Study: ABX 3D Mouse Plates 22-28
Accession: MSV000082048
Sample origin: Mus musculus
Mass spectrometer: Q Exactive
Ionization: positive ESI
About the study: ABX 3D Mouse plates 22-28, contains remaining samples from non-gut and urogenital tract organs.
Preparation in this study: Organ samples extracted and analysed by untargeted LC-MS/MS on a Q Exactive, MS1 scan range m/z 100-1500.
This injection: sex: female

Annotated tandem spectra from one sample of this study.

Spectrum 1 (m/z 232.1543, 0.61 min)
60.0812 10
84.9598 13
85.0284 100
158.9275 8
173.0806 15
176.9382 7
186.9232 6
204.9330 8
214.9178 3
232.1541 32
Level 3: CAR 4:0 | C11H21NO4 | [M+H]+.
Peak formulas, by exact mass: 232.1541 precursor; 173.0806 C8H13O4+ (loss of C3H9N); 85.0284 C4H5O2+; 60.0812 C3H10N+

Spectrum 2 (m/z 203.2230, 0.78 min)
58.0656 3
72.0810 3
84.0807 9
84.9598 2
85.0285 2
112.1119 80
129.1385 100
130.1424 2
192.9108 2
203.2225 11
Putatively Spermine (C10H26N4, [M+H]+): NCCCNCCCCNCCCN. Class: Organic nitrogen compounds > Organonitrogen compounds.
Peak formulas, by exact mass: 203.2225 precursor; 129.1385 C7H17N2+ (piece *CCCCNCCCN); 84.0807 C5H10N+; 72.0810 C4H10N+; 58.0656 C3H8N+

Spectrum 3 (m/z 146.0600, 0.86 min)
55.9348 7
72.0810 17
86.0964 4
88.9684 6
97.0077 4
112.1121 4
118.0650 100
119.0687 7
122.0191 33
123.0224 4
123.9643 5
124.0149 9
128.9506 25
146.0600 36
Ion formula C9H8NO+; adduct and structure open. Class: Indoles and derivatives.
Peak formulas, by exact mass: 146.0600 precursor; 118.0650 C8H8N+ (loss of CO)

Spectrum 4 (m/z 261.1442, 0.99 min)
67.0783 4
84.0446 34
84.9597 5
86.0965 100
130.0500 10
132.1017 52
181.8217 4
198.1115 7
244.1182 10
[M+H]+, C11H20N2O5, CC(C)CC(N=C(O)CCC(N)C(=O)O)C(=O)O, gamma-Glutamylleucine [level 2] Isomers are not excluded. (Carboxylic acids and derivatives).
Peak formulas, by exact mass: 244.1182 C11H18NO5+ (loss of NH3); 198.1115 C10H16NO3+ (loss of CH5NO2); 132.1017 C6H14NO2+; 130.0500 C5H8NO3+; 86.0965 C5H12N+; 84.0446 C4H6NO+

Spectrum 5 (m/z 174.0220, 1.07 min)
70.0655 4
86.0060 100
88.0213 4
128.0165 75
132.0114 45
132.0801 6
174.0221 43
Likely formula C6H7NO3S ([M+H]+, ion C6H8NO3S+).
Structure candidates for C6H7NO3S [M+H]+, most likely first: CC(=O)C1=NC(C(=O)O)CS1 (in silico), p=0.21; 7-oxo-4-thia-1-azabicyclo[3.2.0]heptane-2-carboxylic acid, O=C(O)C1CSC2CC(=O)N21, p=0.07; none of these, p=0.72
Peak formulas, by exact mass: 174.0221 precursor; 132.0114 C4H6NO2S+ (loss of C2H2O); 128.0165 C5H6NOS+ (loss of CH2O2); 86.0060 C3H4NS+ (loss of C3H4O3); 70.0655 C4H8N+

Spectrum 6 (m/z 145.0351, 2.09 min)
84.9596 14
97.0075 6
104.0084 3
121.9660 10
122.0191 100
No annotation.

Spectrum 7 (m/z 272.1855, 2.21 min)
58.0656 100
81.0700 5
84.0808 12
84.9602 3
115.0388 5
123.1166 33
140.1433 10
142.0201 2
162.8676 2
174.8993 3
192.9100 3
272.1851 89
Likely formula C14H25NO4 ([M+H]+, ion C14H26NO4+). Class: Fatty Acyls.
Structure candidates for C14H25NO4 [M+H]+, most likely first: COC(=O)CCC(=O)OC1CC(C)(C)NC(C)(C)C1, p=0.25; CC1(C)CC(OC(=O)CCCC(=O)O)CC(C)(C)N1, p=0.23; CC(CC(=O)OC1CC(C)(C)NC(C)(C)C1)C(=O)O, p=0.04; none of these, p=0.48
Peak formulas, by exact mass: 272.1851 precursor; 140.1433 C9H18N+; 123.1166 C9H15+; 115.0388 C5H7O3+; 84.0808 C5H10N+; 81.0700 C6H9+; 58.0656 C3H8N+

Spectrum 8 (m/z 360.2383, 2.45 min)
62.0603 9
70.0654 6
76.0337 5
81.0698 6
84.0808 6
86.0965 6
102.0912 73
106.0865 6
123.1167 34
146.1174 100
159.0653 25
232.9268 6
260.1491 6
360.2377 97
Likely formula C18H33NO6 ([M+H]+, ion C18H34NO6+).
Structure candidates for C18H33NO6 [M+H]+, most likely first: COC(=O)CCC(=O)OC1CC(C)(C)N(OCC(C)(C)O)C(C)(C)C1, p=0.04; CC(C)(O)CON1C(C)(C)CC(OC(=O)CCCC(=O)O)CC1(C)C, p=0.03; CC1(C)CC(O)CC(C)(C)N1CCOCCOC(=O)CCCC(=O)O (in silico), p=0.03; none of these, p=0.90
Peak formulas, by exact mass: 360.2377 precursor; 260.1491 C12H22NO5+; 159.0653 C7H11O4+; 146.1174 C7H16NO2+; 123.1167 C9H15+; 106.0865 C4H12NO2+; 102.0912 C5H12NO+; 86.0965 C5H12N+; 84.0808 C5H10N+; 81.0698 C6H9+; 70.0654 C4H8N+; 62.0603 C2H8NO+

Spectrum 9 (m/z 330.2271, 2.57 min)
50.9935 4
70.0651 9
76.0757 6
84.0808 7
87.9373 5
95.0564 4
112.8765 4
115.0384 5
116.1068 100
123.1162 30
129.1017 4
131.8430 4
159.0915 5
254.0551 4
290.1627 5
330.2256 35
Likely formula C17H31NO5 ([M+H]+, ion C17H32NO5+). Class: Fatty Acyls.
Structure candidates for C17H31NO5 [M+H]+, most likely first: COCCN1C(C)(C)CC(OC(=O)CCCC(=O)O)CC1(C)C (in silico), p=0.09; COCCN1C(C)(C)CC(OC(=O)CCC(=O)OC)CC1(C)C (in silico), p=0.06; none of these, p=0.85
Peak formulas, by exact mass: 330.2256 precursor; 123.1162 C9H15+; 116.1068 C6H14NO+; 115.0384 C5H7O3+; 84.0808 C5H10N+; 76.0757 C3H10NO+; 70.0651 C4H8N+

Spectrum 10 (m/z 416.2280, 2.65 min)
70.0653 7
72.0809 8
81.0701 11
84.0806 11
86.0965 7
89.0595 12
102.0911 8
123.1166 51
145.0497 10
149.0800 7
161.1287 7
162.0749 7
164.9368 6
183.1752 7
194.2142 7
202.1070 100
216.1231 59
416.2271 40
Likely formula C20H33NO8 ([M+H]+, ion C20H34NO8+).
Structure candidates for C20H33NO8 [M+H]+, most likely first: COC(=O)CCC(=O)OC1CC(C)(C)N(CCOC(=O)CCC(=O)O)C(C)(C)C1 (in silico), p=0.21; none of these, p=0.79
Peak formulas, by exact mass: 416.2271 precursor; 216.1231 C10H18NO4+; 202.1070 C9H16NO4+; 149.0800 C6H13O4+; 145.0497 C6H9O4+; 123.1166 C9H15+; 102.0911 C5H12NO+; 89.0595 C4H9O2+; 86.0965 C5H12N+; 84.0806 C5H10N+; 81.0701 C6H9+; 72.0809 C4H10N+; 70.0653 C4H8N+

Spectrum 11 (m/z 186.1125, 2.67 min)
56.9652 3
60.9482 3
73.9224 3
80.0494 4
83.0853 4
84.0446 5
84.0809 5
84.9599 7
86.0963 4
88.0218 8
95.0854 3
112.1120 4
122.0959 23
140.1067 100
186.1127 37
Likely formula C9H15NO3 ([M+H]+, ion C9H16NO3+). Class: Carboxylic acids and derivatives.
Peak formulas, by exact mass: 186.1127 precursor; 140.1067 C8H14NO+ (loss of CH2O2); 122.0959 C8H12N+ (loss of CH2O2 + H2O); 84.0809 C5H10N+; 84.0446 C4H6NO+

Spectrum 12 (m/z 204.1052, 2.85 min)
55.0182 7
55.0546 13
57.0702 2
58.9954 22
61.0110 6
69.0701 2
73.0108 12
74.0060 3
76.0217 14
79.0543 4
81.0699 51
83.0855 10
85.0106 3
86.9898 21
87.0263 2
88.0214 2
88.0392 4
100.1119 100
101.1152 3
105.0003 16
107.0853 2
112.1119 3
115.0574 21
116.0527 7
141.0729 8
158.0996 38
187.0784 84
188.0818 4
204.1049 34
Ion formula C9H18NO2S+; adduct and structure open. Class: Carboxylic acids and derivatives.
Peak formulas, by exact mass: 204.1049 precursor; 187.0784 C9H15O2S+ (loss of NH3); 158.0996 C8H16NS+ (loss of CH2O2); 141.0729 C8H13S+ (loss of CH5NO2); 116.0527 C5H10NS+ (loss of C4H8O2); 115.0574 C6H11S+ (loss of C3H7NO2); 105.0003 C3H5O2S+ (loss of C6H13N); 100.1119 C6H14N+; 86.9898 C3H3OS+; 83.0855 C6H11+; 81.0699 C6H9+; 76.0217 C2H6NS+; 73.0108 C3H5S+; 61.0110 C2H5S+; 58.9954 C2H3S+; 55.0546 C4H7+; 55.0182 C3H3O+

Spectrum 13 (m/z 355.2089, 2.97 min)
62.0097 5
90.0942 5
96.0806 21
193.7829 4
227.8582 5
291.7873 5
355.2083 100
Not annotated.

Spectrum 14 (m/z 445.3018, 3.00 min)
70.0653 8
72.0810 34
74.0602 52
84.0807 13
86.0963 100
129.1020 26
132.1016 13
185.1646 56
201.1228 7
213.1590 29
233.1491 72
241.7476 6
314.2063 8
Likely formula C21H40N4O6 ([M+H]+, ion C21H41N4O6+).
Peak formulas, by exact mass: 314.2063 C15H28N3O4+; 233.1491 C10H21N2O4+; 213.1590 C11H21N2O2+; 201.1228 C9H17N2O3+; 185.1646 C10H21N2O+; 132.1016 C6H14NO2+; 129.1020 C6H13N2O+; 86.0963 C5H12N+; 84.0807 C5H10N+; 74.0602 C3H8NO+; 72.0810 C4H10N+; 70.0653 C4H8N+

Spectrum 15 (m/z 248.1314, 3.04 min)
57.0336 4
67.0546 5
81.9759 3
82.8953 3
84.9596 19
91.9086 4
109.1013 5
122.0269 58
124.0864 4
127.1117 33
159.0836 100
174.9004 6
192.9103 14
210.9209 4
Likely formula C11H21NO3S ([M+H]+, ion C11H22NO3S+). Class: Carboxylic acids and derivatives.
Structure candidates for C11H21NO3S [M+H]+, most likely first: CCCCCC(=O)CCSCC(N)C(=O)O (in silico), p=0.10; none of these, p=0.90
Peak formulas, by exact mass: 159.0836 C8H15OS+ (loss of C3H7NO2); 127.1117 C8H15O+; 122.0269 C3H8NO2S+; 109.1013 C8H13+; 67.0546 C5H7+; 57.0336 C3H5O+

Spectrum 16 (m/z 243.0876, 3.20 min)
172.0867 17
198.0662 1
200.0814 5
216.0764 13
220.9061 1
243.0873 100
lumichrome, Cc1cc2nc3[nH]c(=O)[nH]c(=O)c3nc2cc1C; C12H10N4O2, [M+H]+. No standard was run. Class: Pteridines and derivatives.
Structure candidates for C12H10N4O2 [M+H]+, most likely first: lumichrome, Cc1cc2nc3[nH]c(=O)[nH]c(=O)c3nc2cc1C, p=0.95; none of these, p=0.05
Peak formulas, by exact mass: 243.0873 precursor; 216.0764 C11H10N3O2+ (loss of HCN); 200.0814 C11H10N3O+ (loss of HNCO); 198.0662 C11H8N3O+ (loss of CH3NO); 172.0867 C10H10N3+ (loss of C2HNO2)

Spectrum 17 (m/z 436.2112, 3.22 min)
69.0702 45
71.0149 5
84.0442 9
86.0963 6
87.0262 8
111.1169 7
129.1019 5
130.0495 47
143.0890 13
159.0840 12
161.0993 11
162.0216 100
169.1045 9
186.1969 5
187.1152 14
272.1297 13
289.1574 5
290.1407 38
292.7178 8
Likely formula C18H33N3O7S ([M+H]+, ion C18H34N3O7S+). Class: Carboxylic acids and derivatives.
Peak formulas, by exact mass: 290.1407 C13H24NO4S+; 289.1574 C13H25N2O3S+; 187.1152 C10H19OS+; 186.1969 C10H24N3+; 169.1045 C10H17S+; 162.0216 C5H8NO3S+; 161.0993 C8H17OS+; 159.0840 C8H15OS+; 143.0890 C8H15S+; 130.0495 C5H8NO3+; 129.1019 C6H13N2O+; 111.1169 C8H15+; 87.0262 C4H7S+; 86.0963 C5H12N+; 84.0442 C4H6NO+; 69.0702 C5H9+

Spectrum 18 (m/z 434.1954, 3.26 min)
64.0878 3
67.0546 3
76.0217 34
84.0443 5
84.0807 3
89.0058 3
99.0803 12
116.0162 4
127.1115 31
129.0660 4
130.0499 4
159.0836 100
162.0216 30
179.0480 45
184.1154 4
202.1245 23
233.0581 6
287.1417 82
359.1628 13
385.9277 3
Likely formula C18H31N3O7S ([M+H]+, ion C18H32N3O7S+). Class: Carboxylic acids and derivatives.
Structure candidates for C18H31N3O7S [M+H]+, most likely first: CCCCCC(=O)CCSCC(NC(=O)CCC(N)C(=O)O)C(=O)NCC(=O)O (in silico), p=0.21; none of these, p=0.79
Peak formulas, by exact mass: 359.1628 C16H27N2O5S+ (loss of C2H5NO2); 287.1417 C13H23N2O3S+; 184.1154 C10H18NS+; 162.0216 C5H8NO3S+; 159.0836 C8H15OS+; 130.0499 C5H8NO3+; 127.1115 C8H15O+; 99.0803 C6H11O+; 84.0443 C4H6NO+; 76.0217 C2H6NS+
